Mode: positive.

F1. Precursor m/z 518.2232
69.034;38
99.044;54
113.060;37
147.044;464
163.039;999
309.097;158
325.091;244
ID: Fragment formulas: 325.091 C15H17O8+, 309.097 C15H17O7+, 147.044 C9H7O2+, 99.044 C5H7O2+. Likely formula C23H32O12 ([M+NH4]+, ion C23H36NO12+). Class: Cinnamic acids and derivatives. Confidence 0.97. RT 246 s.

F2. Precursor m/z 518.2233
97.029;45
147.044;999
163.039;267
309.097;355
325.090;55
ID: Fragments: 309.097 C15H17O7+, 147.044 C9H7O2+, 97.029 C5H5O2+. Likely formula C23H32O12 ([M+NH4]+, ion C23H36NO12+). Class: Cinnamic acids and derivatives. Confidence 0.96. RT 247 s.

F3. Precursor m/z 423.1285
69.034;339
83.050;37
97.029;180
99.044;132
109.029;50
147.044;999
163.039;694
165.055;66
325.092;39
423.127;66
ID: Assigned ions: 147.044 C9H7O2+, 99.044 C5H7O2+, 97.029 C5H5O2+, 69.034 C4H5O+. Ion formula C20H23O10+; adduct and structure open. Confidence 0.97. RT 248 s.

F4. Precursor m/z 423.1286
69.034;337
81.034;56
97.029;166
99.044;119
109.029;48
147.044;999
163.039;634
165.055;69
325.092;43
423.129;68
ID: Ion formula C20H23O10+; adduct and structure open. Confidence 0.97. RT 249 s.

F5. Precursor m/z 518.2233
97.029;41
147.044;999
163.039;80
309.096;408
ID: Fragment formulas: 309.096 C15H17O7+, 147.044 C9H7O2+. Likely formula C23H32O12 ([M+NH4]+, ion C23H36NO12+). Class: Cinnamic acids and derivatives. Confidence 0.97. RT 249 s.

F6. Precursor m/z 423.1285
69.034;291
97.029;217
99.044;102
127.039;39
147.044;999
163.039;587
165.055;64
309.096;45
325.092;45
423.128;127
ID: Ion formula C20H23O10+; adduct and structure open. Confidence 0.97. RT 250 s.

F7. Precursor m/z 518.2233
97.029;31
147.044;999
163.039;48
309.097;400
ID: Fragment formulas: 309.097 C15H17O7+, 147.044 C9H7O2+. Likely formula C23H32O12 ([M+NH4]+, ion C23H36NO12+). Class: Cinnamic acids and derivatives. Confidence 0.97. RT 251 s.

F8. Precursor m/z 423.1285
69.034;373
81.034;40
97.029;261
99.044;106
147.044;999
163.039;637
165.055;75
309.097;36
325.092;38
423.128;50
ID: Fragments: 147.044 C9H7O2+, 97.029 C5H5O2+, 69.034 C4H5O+. Ion formula C20H23O10+; adduct and structure open. Confidence 0.97. RT 251 s.

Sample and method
Sample origin: Dicksonia antarctica
MS platform: Orbitrap Fusion
Setting: botanical garden, adult live plants
Material: leaf
Title: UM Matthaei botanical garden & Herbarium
